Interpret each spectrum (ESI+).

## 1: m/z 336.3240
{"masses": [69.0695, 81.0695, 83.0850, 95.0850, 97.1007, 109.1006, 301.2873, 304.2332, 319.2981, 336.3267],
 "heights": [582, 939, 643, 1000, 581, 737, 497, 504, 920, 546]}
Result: No confident match or formula. Eluted at 649 s.

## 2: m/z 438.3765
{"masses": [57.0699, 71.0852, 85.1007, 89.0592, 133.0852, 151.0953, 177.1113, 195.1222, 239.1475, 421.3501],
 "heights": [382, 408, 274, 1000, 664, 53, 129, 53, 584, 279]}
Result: Likely formula C23H48O6 ([M+NH4]+, ion C23H52NO6+). Class: Organooxygen compounds. Estimated probability 0.99. Eluted at 644 s.
Ranked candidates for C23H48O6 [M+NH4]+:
30% 2-[2-[2-[2-(2-tridecoxyethoxy)ethoxy]ethoxy]ethoxy]ethanol, CCCCCCCCCCCCCOCCOCCOCCOCCOCCO
70% not listed

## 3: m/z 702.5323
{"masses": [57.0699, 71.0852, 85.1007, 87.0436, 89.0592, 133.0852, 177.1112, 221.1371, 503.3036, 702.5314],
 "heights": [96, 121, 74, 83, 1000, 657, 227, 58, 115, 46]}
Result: Likely formula C35H72O12 ([M+NH4]+, ion C35H76NO12+). Class: Organooxygen compounds. Estimated probability 0.94. Eluted at 647 s.
Ranked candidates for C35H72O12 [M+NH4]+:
30% CCCCCCCCCCCCCOCCOCCOCCOCCOCCOCCOCCOCCOCCOCCOCCO
8% CC(C)CCCCCCCCCCOCCOCCOCCOCCOCCOCCOCCOCCOCCOCCOCCO
62% not listed

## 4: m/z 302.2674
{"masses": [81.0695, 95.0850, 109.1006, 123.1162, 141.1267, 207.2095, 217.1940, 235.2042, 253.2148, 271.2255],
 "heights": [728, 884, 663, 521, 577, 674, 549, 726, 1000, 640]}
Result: Likely formula C17H32O3 ([M+NH4]+, ion C17H36NO3+). Estimated probability 0.98. Eluted at 646 s.

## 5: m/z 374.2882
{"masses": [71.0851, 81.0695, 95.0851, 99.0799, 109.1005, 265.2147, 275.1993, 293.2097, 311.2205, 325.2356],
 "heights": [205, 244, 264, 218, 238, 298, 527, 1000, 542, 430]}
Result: The ion is C20H40NO5+. Estimated probability 1.00. Eluted at 643 s.

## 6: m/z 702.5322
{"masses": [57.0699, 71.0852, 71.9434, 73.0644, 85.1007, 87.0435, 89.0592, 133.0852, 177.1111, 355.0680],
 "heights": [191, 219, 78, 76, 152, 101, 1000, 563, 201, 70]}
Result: Likely formula C35H72O12 ([M+NH4]+, ion C35H76NO12+). Class: Organooxygen compounds. Estimated probability 0.94. Eluted at 653 s.
Ranked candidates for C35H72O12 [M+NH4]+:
30% CCCCCCCCCCCCCOCCOCCOCCOCCOCCOCCOCCOCCOCCOCCOCCO
8% CC(C)CCCCCCCCCCOCCOCCOCCOCCOCCOCCOCCOCCOCCOCCOCCO
62% not listed

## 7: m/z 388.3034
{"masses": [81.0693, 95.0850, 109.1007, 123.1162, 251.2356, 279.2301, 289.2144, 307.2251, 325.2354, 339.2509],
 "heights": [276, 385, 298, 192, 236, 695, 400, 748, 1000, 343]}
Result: Likely formula C21H38O5 ([M+NH4]+, ion C21H42NO5+). Estimated probability 0.96. Eluted at 649 s.

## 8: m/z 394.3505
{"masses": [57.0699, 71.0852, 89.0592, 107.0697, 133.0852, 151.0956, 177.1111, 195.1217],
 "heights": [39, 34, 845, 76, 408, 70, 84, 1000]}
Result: Likely formula C21H44O5 ([M+NH4]+, ion C21H48NO5+). Class: Organooxygen compounds. Estimated probability 0.98. Eluted at 651 s.
Ranked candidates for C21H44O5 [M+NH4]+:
13% 2-[2-[2-(2-tridecoxyethoxy)ethoxy]ethoxy]ethanol, CCCCCCCCCCCCCOCCOCCOCCOCCO
6% 2-[2-[2-(2-tridecan-7-yloxyethoxy)ethoxy]ethoxy]ethanol, CCCCCCC(CCCCCC)OCCOCCOCCOCCO
4% CCCCCCCCCCCC(C)OCCOCCOCCOCCO (in silico)
77% not listed

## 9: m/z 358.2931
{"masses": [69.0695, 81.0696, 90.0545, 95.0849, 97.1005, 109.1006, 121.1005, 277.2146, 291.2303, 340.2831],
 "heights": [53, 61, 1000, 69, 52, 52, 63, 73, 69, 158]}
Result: The ion is C20H40NO4+. Class: Carboxylic acids and derivatives. Estimated probability 1.00. Eluted at 647 s.

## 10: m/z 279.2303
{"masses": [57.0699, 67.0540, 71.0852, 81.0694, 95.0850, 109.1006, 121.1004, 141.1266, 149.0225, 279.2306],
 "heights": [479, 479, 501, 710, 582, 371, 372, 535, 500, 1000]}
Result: The ion is C18H31O2+. Estimated probability 1.00. Eluted at 653 s.

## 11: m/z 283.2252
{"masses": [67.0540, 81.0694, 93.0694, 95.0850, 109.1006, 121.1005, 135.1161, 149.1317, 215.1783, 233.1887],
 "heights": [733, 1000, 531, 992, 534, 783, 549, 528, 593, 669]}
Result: Level 3: related to the [M+H]+ ion of S-Methoprene, COC(C)(C)CCCC(C)C=CC=C(C)CC(=O)OC(C)C, with -C2H4 (-28.0313 Da). Likely C17H30O3, observed as [M+H]+. The formula is firmer than the structure. Eluted at 642 s.

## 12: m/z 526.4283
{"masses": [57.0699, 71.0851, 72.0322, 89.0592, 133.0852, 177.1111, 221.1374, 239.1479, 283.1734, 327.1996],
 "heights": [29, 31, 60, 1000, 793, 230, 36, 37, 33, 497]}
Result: Likely formula C27H56O8 ([M+NH4]+, ion C27H60NO8+). Class: Organooxygen compounds. Estimated probability 0.99. Eluted at 651 s.
Ranked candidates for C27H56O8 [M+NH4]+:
19% CCCCCCCCCCCCCOCCOCCOCCOCCOCCOCCOCCO
10% CCCCCCCCCCCC(C)OCCOCCOCCOCCOCCOCCOCCO (in silico)
71% not listed

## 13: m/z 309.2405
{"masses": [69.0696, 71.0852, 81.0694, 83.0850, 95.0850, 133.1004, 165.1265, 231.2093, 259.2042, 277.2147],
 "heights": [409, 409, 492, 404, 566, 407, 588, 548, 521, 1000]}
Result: The ion is C19H33O3+. Estimated probability 1.00. Eluted at 653 s.

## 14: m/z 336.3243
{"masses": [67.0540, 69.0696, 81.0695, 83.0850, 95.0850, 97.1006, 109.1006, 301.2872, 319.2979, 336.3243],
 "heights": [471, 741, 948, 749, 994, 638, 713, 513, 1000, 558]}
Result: The ion is C22H42NO+. Estimated probability 0.99. Eluted at 644 s.

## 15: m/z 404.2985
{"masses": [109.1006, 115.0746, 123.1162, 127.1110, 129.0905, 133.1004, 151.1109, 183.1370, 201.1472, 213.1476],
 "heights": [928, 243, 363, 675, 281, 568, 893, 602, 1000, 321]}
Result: Likely formula C21H38O6 ([M+NH4]+, ion C21H42NO6+). Estimated probability 0.98. Eluted at 647 s.

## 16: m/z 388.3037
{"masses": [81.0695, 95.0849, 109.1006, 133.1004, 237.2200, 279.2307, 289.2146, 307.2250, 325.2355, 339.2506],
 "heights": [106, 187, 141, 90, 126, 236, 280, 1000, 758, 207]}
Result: The ion is C21H42NO5+. Estimated probability 1.00. Eluted at 643 s.

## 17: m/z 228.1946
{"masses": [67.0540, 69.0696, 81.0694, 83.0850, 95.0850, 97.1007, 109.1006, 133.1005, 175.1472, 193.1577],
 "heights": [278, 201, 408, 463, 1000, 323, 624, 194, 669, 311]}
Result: The ion is C13H26NO2+. Class: Fatty Acyls. Estimated probability 1.00. Eluted at 647 s.

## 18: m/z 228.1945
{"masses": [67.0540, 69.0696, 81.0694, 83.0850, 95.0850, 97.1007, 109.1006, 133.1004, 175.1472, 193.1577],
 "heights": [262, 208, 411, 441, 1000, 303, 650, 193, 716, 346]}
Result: The ion is C13H26NO2+. Class: Fatty Acyls. Estimated probability 1.00. Eluted at 652 s.

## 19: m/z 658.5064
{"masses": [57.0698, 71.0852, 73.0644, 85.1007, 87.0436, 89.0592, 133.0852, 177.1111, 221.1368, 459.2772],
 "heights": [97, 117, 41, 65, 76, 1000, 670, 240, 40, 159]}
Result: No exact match. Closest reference: Polidocanol, CCCCCCCCCCCCOCCOCCOCCOCCOCCOCCOCCOCCOCCO ([M+NH4]+ 600.4681), shifted by +58.0419 (+C3H6O). Likely C33H68O11, observed as [M+NH4]+. The link is tentative. Eluted at 649 s.

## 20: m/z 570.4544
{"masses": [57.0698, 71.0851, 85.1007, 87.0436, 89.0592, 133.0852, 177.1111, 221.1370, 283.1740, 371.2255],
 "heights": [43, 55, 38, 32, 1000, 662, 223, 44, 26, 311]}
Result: Likely formula C29H60O9 ([M+NH4]+, ion C29H64NO9+). Class: Organooxygen compounds. Estimated probability 0.96. Eluted at 650 s.
Ranked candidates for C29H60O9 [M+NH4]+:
26% CCCCCCCCCCCC(C)OCCOCCOCCOCCOCCOCCOCCOCCO
14% CCCCCCCCCCCCCOCCOCCOCCOCCOCCOCCOCCOCCO
4% CCCCCCCCCCC(CC)OCCOCCOCCOCCOCCOCCOCCOCCO (in silico)
3% CCCCCCC(CCCCCC)OCCOCCOCCOCCOCCOCCOCCOCCO (in silico)
53% not listed

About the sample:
Source given for the study: environmental samples
Preparation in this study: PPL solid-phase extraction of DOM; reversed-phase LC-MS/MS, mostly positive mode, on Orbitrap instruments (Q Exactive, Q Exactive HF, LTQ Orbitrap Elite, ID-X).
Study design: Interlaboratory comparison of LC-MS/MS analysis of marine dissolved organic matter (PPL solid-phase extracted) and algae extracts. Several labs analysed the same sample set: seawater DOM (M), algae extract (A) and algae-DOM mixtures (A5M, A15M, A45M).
This injection: material: algae extract 15% in marine DOM; extract: PPL solid-phase extraction; method: laboratory 30
Data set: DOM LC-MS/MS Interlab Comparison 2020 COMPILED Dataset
